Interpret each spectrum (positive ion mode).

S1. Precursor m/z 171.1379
81.070 4 C6H9+ (loss of C4H10O2)
83.049 5 C5H7O+ (loss of C5H12O)
83.086 4
93.070 21 C7H9+ (loss of C3H10O2)
95.085 75 C7H11+ (loss of C3H8O2)
97.065 8 C6H9O+ (loss of C4H10O)
107.085 33 C8H11+ (loss of C2H8O2)
109.101 96 C8H13+ (loss of C2H6O2)
111.080 3
111.117 9 C8H15+ (loss of C2H4O2)
113.096 6 C7H13O+ (loss of C3H6O)
135.117 82 C10H15+ (loss of 2 H2O)
153.127 100 C10H17O+ (loss of H2O)
171.138 3 C10H19O2+ precursor
Assignment: C10H19O2+; most likely C10H18O2 as [M+H]+. No structure assigned. Confidence 0.98. Observed at 6.3 min.
Ranked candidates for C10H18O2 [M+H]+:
- 3-propan-2-ylheptane-2,6-dione, CC(=O)CCC(C(C)=O)C(C)C (0.21)
- delta-Decalactone, CCCCCC1CCCC(=O)O1 (0.08)
- decane-2,9-dione, CC(=O)CCCCCCC(C)=O (0.04)
- other (0.67)

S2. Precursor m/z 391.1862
81.034 8 C5H5O+
99.044 6 C5H7O2+
149.023 8 C8H5O3+
241.133 5 C15H17N2O+
242.105 24 C14H14N2O2+•
257.128 100 C15H17N2O2+
373.175 37 C20H25N2O5+ (loss of H2O)
391.185 79 C20H27N2O6+ precursor
Assignment: C20H27N2O6+; most likely C20H26N2O6 as [M+H]+. No structure assigned. Confidence 0.77. Observed at 6.3 min.

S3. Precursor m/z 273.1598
81.070 4
95.085 3
130.065 9 C9H8N+
143.073 4
144.081 6 C10H10N+
146.060 34 C9H8NO+
188.070 30 C11H10NO2+ (loss of C5H11N)
200.070 4
205.098 4
214.122 17 C14H16NO+ (loss of C2H5NO)
217.097 13 C12H13N2O2+ (loss of C4H8)
255.111 3
256.133 100 C16H18NO2+ (loss of NH3)
273.156 8 C16H21N2O2+ precursor
Assignment: C16H21N2O2+; most likely C16H20N2O2 as [M+H]+. No structure assigned. Class: Indoles and derivatives. Confidence 0.94. Observed at 6.4 min.
Ranked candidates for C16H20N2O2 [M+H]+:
- CC(C)=CCc1cccc2[nH]cc(CC(N)C(=O)O)c12 (0.19)
- R-n-dmat, C=CC(C)(C)n1cc(CC(N)C(=O)O)c2ccccc21 (0.12)
- 2-amino-3-[1-(3-methylbut-2-enyl)indol-3-yl]propanoic acid, CC(C)=CCn1cc(CC(N)C(=O)O)c2ccccc21 (0.04)
- 7-(3-methylbut-2-enyl)-tryptophan, CC(C)=CCc1cccc2c(CC(N)C(=O)O)c[nH]c12 (0.04)
- CC(C)=CCc1ccc2c(CC(N)C(=O)O)c[nH]c2c1 (0.04)
- other (0.57)

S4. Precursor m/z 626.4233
86.096 50 C5H12N+
115.087 37 C5H11N2O+
157.134 15 C8H17N2O+
171.113 7 C8H15N2O2+
183.149 6 C10H19N2O+
185.128 22 C9H17N2O2+
187.144 7 C9H19N2O2+
197.129 6 C10H17N2O2+
198.124 16 C9H16N3O2+
199.180 28 C11H23N2O+
210.161 7 C11H20N3O+
215.139 9 C10H19N2O3+
216.134 26 C9H18N3O3+
227.175 37 C12H23N2O2+
253.191 8 C14H25N2O2+
268.165 7 C13H22N3O3+
286.176 8 C13H24N3O4+
298.212 28 C15H28N3O3+
311.208 6 C15H27N4O3+
329.217 9 C15H29N4O4+
381.250 9 C19H33N4O4+
383.302 7 C20H39N4O3+
399.259 8
400.255 6 C18H34N5O5+
495.327 6
513.340 12 C24H45N6O6+
608.413 26 C30H54N7O6+ (loss of H2O)
626.423 100 C30H56N7O7+ precursor
Assignment: C30H56N7O7+; most likely C30H55N7O7 as [M+H]+. No structure assigned. Class: Carboxylic acids and derivatives. Confidence 0.96. Observed at 6.4 min.

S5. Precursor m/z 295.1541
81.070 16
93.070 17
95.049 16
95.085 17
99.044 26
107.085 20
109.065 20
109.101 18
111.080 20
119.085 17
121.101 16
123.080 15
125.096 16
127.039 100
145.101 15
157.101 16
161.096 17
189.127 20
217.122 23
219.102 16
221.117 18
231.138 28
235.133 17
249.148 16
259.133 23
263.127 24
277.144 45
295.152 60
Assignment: No confident match or formula. Observed at 6.4 min.

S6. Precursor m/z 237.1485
81.070 4 C6H9+
93.070 5 C7H9+
99.044 5
105.070 5 C8H9+
107.085 7 C8H11+
109.065 6 C7H9O+
119.085 6 C9H11+
121.065 6 C8H9O+
121.101 5
131.085 5 C10H11+
133.101 6 C10H13+
135.080 7 C9H11O+
137.060 7 C8H9O2+
145.101 4 C11H13+ (loss of C3H8O3)
149.096 5 C10H13O+ (loss of C4H8O2)
159.117 21 C12H15+ (loss of C2H6O3)
161.096 5 C11H13O+ (loss of C3H8O2)
163.075 9 C10H11O2+ (loss of C4H10O)
163.112 4 C11H15O+ (loss of C3H6O2)
173.132 6 C13H17+ (loss of CH2O2 + H2O)
177.091 7 C11H13O2+ (loss of C3H8O)
177.127 11 C12H17O+ (loss of C2H4O2)
181.086 12 C10H13O3+ (loss of C4H8)
191.106 7
191.143 6 C13H19O+ (loss of CH2O2)
219.103 4
219.138 16 C14H19O2+ (loss of H2O)
237.148 100 C14H21O3+ precursor
Assignment: Level 3: related to the [M+H-H2O]+ ion of Walleminone, C=C1CC(O)C(O)C(C)C(=O)CC2C1CC2(C)C, with +O -CH2 (+1.9793 Da). Ion formula C14H21O3+. The link is tentative. Observed at 6.5 min.

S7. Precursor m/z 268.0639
81.070 2 C6H9+
85.011 7 C4H5S+
85.029 3 C4H5O2+
95.085 2 C7H11+
101.006 6 C4H5OS+
109.101 1
113.006 18 C5H5OS+
120.044 8 C7H6NO+
121.029 2 C7H5O2+
121.101 2
131.016 42 C5H7O2S+
135.117 2
178.032 2 C9H8NOS+ (loss of C3H6O3)
190.032 2 C10H8NOS+ (loss of C2H6O3)
206.063 3 C11H12NOS+ (loss of CH2O3)
208.043 4 C10H10NO2S+ (loss of C2H4O2)
208.206 8
209.190 3
219.065 2 C12H11O4+ (loss of H3NS)
226.217 1
232.043 3 C12H10NO2S+ (loss of 2 H2O)
232.142 2
233.118 2
250.053 10 C12H12NO3S+ (loss of H2O)
250.152 2
250.216 1
251.128 2
268.064 100 C12H14NO4S+ precursor
Assignment: C12H14NO4S+; most likely C12H13NO4S as [M+H]+. No structure assigned. Confidence 0.85. Observed at 6.5 min.

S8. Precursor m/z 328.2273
86.096 10 C5H12N+
93.070 8 C7H9+
94.065 39 C6H8N+
95.085 13 C7H11+
105.070 9 C8H9+
107.085 13 C8H11+
119.086 8 C9H11+
131.086 10 C10H11+
136.112 38 C9H14N+
142.123 15 C8H16NO+
159.080 14 C11H11O+
165.091 9 C10H13O2+
173.096 11 C12H13O+
187.075 14 C12H11O2+
211.145 14
216.138 33 C14H18NO+
223.052 10
237.112 11
247.132 8
265.143 9
275.128 8
275.164 8
279.123 10
293.138 19
293.174 11
310.216 36 C21H28NO+ (loss of H2O)
311.149 10
328.227 100 C21H30NO2+ precursor
Assignment: C21H30NO2+; most likely C21H29NO2 as [M+H]+. No structure assigned. Confidence 0.73. Observed at 6.5 min.

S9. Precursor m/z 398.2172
81.070 12 C6H9+
93.070 14 C7H9+
95.049 14 C6H7O+
95.086 38 C7H11+
101.060 98 C5H9O2+
107.085 26 C8H11+
109.065 24 C7H9O+
109.101 17 C8H13+
119.085 12 C9H11+
121.065 13 C8H9O+
121.101 24
123.080 36 C8H11O+
133.101 15 C10H13+
135.080 15 C9H11O+
145.101 24 C11H13+
151.075 48 C9H11O2+
161.096 16 C11H13O+
163.112 100 C11H15O+
167.107 17 C10H15O2+
173.096 18 C12H13O+
175.112 13 C12H15O+
191.107 27 C12H15O2+
299.164 14 C19H23O3+ (loss of CH9NO4)
317.175 15 C19H25O4+ (loss of CH7NO3)
335.148 14 C18H23O6+ (loss of C2H9NO)
345.170 26 C20H25O5+ (loss of 2 H2O + NH3)
363.143 20
363.181 34 C20H27O6+ (loss of H2O + NH3)
Assignment: C20H32NO7+; most likely C20H28O7 as [M+NH4]+. No structure assigned. Confidence 0.96. Observed at 6.6 min.
Ranked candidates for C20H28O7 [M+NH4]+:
- Cinncassiol C1, CC(CO)C1=CC(=O)C2(C)CC3(O)OC4(C(=O)C13C)C(O)C(C)CCC24O (0.10)
- other (0.90)

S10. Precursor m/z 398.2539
93.070 9 C7H9+
95.086 31 C7H11+
101.060 25 C5H9O2+
107.085 17 C8H11+
109.065 17 C7H9O+
109.101 22 C8H13+
119.086 8 C9H11+
121.065 9 C8H9O+
121.101 21
123.080 32 C8H11O+
133.101 9 C10H13+
135.080 11 C9H11O+
135.117 11 C10H15+
138.091 9
145.101 18 C11H13+
147.117 10 C11H15+
151.075 45 C9H11O2+
161.096 11 C11H13O+
163.112 100 C11H15O+
173.096 13 C12H13O+
173.132 8 C13H17+
175.112 9 C12H15O+
179.107 8 C11H15O2+
181.122 11 C11H17O2+
191.107 33 C12H15O2+
345.170 11
363.143 8
363.181 15
Assignment: C21H36NO6+; most likely C21H32O6 as [M+NH4]+. No structure assigned. Confidence 0.92. Observed at 6.6 min.

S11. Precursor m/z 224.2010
96.081 1
108.081 2 C7H10N+
120.044 1
126.091 1
164.107 10
180.175 6 C12H22N+ (loss of C2H4O)
206.117 2
206.190 34 C14H24N+ (loss of H2O)
224.201 100 C14H26NO+ precursor
Assignment: Ion formula C14H26NO+; adduct and structure open. Confidence 1.00. Observed at 6.6 min.

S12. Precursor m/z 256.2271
96.081 100 C6H10N+
111.117 4
114.091 11 C6H12NO+
128.107 53 C7H14NO+
206.190 5 C14H24N+ (loss of CH6O2)
224.201 6 C14H26NO+ (loss of CH4O)
238.216 7 C15H28NO+ (loss of H2O)
256.227 56 C15H30NO2+ precursor
Assignment: Ion formula C15H30NO2+; adduct and structure open. Confidence 0.99. Observed at 6.6 min.

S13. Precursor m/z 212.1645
79.054 15 C6H7+
81.070 52 C6H9+
83.086 37 C6H11+
91.054 10 C7H7+
93.070 50 C7H9+
95.085 26 C7H11+
97.065 22 C6H9O+
100.076 11 C5H10NO+
107.085 34 C8H11+
109.101 10 C8H13+
111.080 18 C7H11O+
117.070 11 C9H9+ (loss of C3H13NO2)
121.101 21
131.085 15 C10H11+ (loss of C2H11NO2)
133.101 15 C10H13+ (loss of C2H9NO2)
135.117 26 C10H15+ (loss of C2H7NO2)
149.132 92 C11H17+ (loss of CH5NO2)
151.112 10 C10H15O+ (loss of C2H7NO)
152.116 27
159.117 43 C12H15+ (loss of 2 H2O + NH3)
166.159 87 C11H20N+ (loss of CH2O2)
167.143 21 C11H19O+ (loss of CH3NO)
177.127 21 C12H17O+ (loss of H2O + NH3)
184.131 14
184.169 17 C11H22NO+ (loss of CO)
194.153 11 C12H20NO+ (loss of H2O)
195.138 11 C12H19O2+ (loss of NH3)
212.164 100 C12H22NO2+ precursor
Assignment: Ion formula C12H22NO2+; adduct and structure open. Confidence 1.00. Observed at 6.6 min.

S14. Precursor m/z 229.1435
81.070 8 C6H9+
83.086 5 C6H11+
91.054 4 C7H7+
93.070 5 C7H9+
95.086 8 C7H11+
103.039 5 C4H7O3+
109.101 100 C8H13+
111.080 5 C7H11O+
119.086 11 C9H11+
137.096 8 C9H13O+ (loss of C3H8O3)
147.117 3
151.112 12 C10H15O+ (loss of C2H6O3)
155.107 12 C9H15O2+ (loss of C3H6O2)
165.128 5 C11H17O+ (loss of CH2O2 + H2O)
169.122 3
173.117 30 C9H17O3+ (loss of C3H4O)
179.107 3
183.138 7 C11H19O2+ (loss of CH2O2)
197.117 3
211.132 7 C12H19O3+ (loss of H2O)
229.143 44 C12H21O4+ precursor
Assignment: C12H21O4+; most likely C12H20O4 as [M+H]+. No structure assigned. Confidence 0.81. Observed at 6.6 min.

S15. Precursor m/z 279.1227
93.070 17 C7H9+
95.085 13
99.044 21
105.070 14 C8H9+
107.085 16 C8H11+
109.065 17 C7H9O+
119.085 22 C9H11+
131.085 15 C10H11+
133.101 16 C10H13+
135.080 13 C9H11O+
143.085 14 C11H11+
145.101 24 C11H13+
147.080 13 C10H11O+
156.093 14 C12H12+•
157.101 14 C12H13+
159.117 58 C12H15+
161.096 16 C11H13O+
171.117 36 C13H15+
173.096 19 C12H13O+
187.112 37 C13H15O+ (loss of C2H4O4)
189.127 100 C13H17O+ (loss of C2H2O4)
199.111 13 C14H15O+ (loss of CH4O4)
215.107 74 C14H15O2+ (loss of CH2O2 + H2O)
233.117 36 C14H17O3+ (loss of CH2O2)
243.102 20 C15H15O3+ (loss of 2 H2O)
261.112 42 C15H17O4+ (loss of H2O)
261.148 20
279.123 51 C15H19O5+ precursor
Assignment: Level 3: related to the [M+H]+ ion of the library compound, CC1C(=O)OC2C1CCC1(C)C(=O)C(=O)C(O)C(C)C21, with -H2 (-2.0157 Da). Likely C15H18O5, observed as [M+H]+. The scaffold is a hypothesis. Observed at 6.7 min.

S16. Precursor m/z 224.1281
86.990 6
105.000 6
120.044 100 C7H6NO+
136.112 9 C9H14N+ (loss of C3H4O3)
138.091 6 C8H12NO+ (loss of C4H6O2)
164.107 42 C10H14NO+ (loss of C2H4O2)
178.032 62
192.102 13 C11H14NO2+ (loss of CH4O)
192.174 9
224.129 6 C12H18NO3+ precursor
Assignment: Ion formula C12H18NO3+; adduct and structure open. Class: Benzene and substituted derivatives. Confidence 0.96. Observed at 6.7 min.

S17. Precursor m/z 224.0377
86.990 5 C3H3OS+
105.000 5 C3H5O2S+
120.044 79 C7H6NO+
136.112 3
164.107 11
178.032 48 C9H8NOS+ (loss of CH2O2)
192.102 4
192.174 3
224.037 100 C10H10NO3S+ precursor
Assignment: Best structure, with high confidence: Dihydroaeruginoic acid, O=C(O)C1CSC(c2ccccc2O)=N1 (C10H9NO3S, [M+H]+). Class: Carboxylic acids and derivatives. Confidence 0.91. Observed at 6.7 min.
Ranked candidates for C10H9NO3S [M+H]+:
- Dihydroaeruginoic acid, O=C(O)C1CSC(c2ccccc2O)=N1 (0.91)
- other (0.09)

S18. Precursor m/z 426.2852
79.054 5 C6H7+
81.070 6 C6H9+
85.028 16 C4H5O2+
91.054 7 C7H7+
93.070 7 C7H9+
95.085 6 C7H11+
97.065 5 C6H9O+
105.070 8 C8H9+
107.086 12 C8H11+
109.065 5 C7H9O+
109.101 9 C8H13+
119.086 8 C9H11+
121.101 8
123.080 5 C8H11O+
131.085 15 C10H11+
133.101 16 C10H13+
135.081 5 C9H11O+
145.101 11 C11H13+
147.117 5 C11H15+
149.096 7 C10H13O+
159.117 5 C12H15+
187.148 14 C14H19+
345.169 6
363.180 5
373.164 7
391.175 14
409.190 7
426.286 100 C23H40NO6+ precursor
Assignment: acylcarnitine; CAR 16:3;O2; C23H39NO6; [M+H]+. Observed at 6.7 min.

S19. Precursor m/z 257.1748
81.070 3
85.065 6 C5H9O+
95.049 5 C6H7O+
105.070 3
107.085 16 C8H11+
109.065 5 C7H9O+
109.101 100 C8H13+
119.085 6 C9H11+
121.101 9
127.112 14 C8H15O+
147.117 22 C11H15+
149.096 12
161.132 8 C12H17+ (loss of C2H8O4)
163.112 3
165.127 19 C11H17O+ (loss of C3H8O3)
179.143 4
189.127 13 C13H17O+ (loss of CH8O3)
197.153 5 C12H21O2+ (loss of C2H4O2)
207.138 29 C13H19O2+ (loss of CH6O2)
225.148 6 C13H21O3+ (loss of CH4O)
239.164 12 C14H23O3+ (loss of H2O)
Assignment: C14H25O4+; most likely C14H24O4 as [M+H]+. No structure assigned. Confidence 0.92. Observed at 6.8 min.

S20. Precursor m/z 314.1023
115.054 73 C9H7+
131.049 3
133.065 11 C9H9O+
136.039 100 C7H6NO2+
179.085 5 C14H11+
182.096 4
190.050 9 C10H8NO3+
194.096 6 C14H12N+
196.112 4
222.091 10 C15H12NO+ (loss of C2H4O4)
224.107 3
240.102 7 C15H14NO2+ (loss of C2H2O3)
250.086 20 C16H12NO2+ (loss of CH2O2 + H2O)
268.097 38 C16H14NO3+ (loss of CH2O2)
Assignment: Ion formula C17H16NO5+; adduct and structure open. Class: Benzene and substituted derivatives. Confidence 0.99. Observed at 6.8 min.

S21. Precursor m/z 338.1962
81.034 3
99.044 6 C5H7O2+
117.055 3 C5H9O3+
204.138 69 C13H18NO+
210.091 2
216.138 28 C14H18NO+
246.149 4 C15H20NO2+ (loss of C3H8O3)
266.154 3 C18H20NO+ (loss of H8O4)
302.176 2
303.159 2
320.186 16 C18H26NO4+ (loss of H2O)
338.196 100 C18H28NO5+ precursor
Assignment: Ion formula C18H28NO5+; adduct and structure open. Confidence 0.99. Observed at 6.8 min.

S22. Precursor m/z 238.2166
81.070 6 C6H9+
93.070 1 C7H9+
95.085 1 C7H11+
96.081 4 C6H10N+
98.096 5 C6H12N+
107.086 1 C8H11+
109.101 1 C8H13+
121.029 1
122.096 3 C8H12N+
123.117 13 C9H15+
136.075 3
141.128 1 C9H17O+ (loss of C6H11N)
150.090 1
160.120 1
161.095 1
164.117 1
175.112 1
178.121 3
192.137 3
197.117 2
206.117 2
220.043 4
220.099 1
220.133 5
220.170 2
220.206 10 C15H26N+ (loss of H2O)
221.117 2
238.216 100 C15H28NO+ precursor
Assignment: Ion formula C15H28NO+; adduct and structure open. Confidence 0.99. Observed at 6.9 min.

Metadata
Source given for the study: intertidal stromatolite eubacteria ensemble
Acquired on: Q Exactive
Preparation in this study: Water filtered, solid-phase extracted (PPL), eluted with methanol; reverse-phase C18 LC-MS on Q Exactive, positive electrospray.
Study design: Dissolved organic matter in water from an intertidal stromatolite barrage pool was profiled at ten flagged sites over two days. The data pair with extracts of stromatolite substrate cores from the same site. Site S9 is marine water.
Sample: method: C18 reverse phase, positive ESI, Q Exactive; site: S10; setting: stromatolite barrage pool; material: pool water (dissolved organic matter)
Study: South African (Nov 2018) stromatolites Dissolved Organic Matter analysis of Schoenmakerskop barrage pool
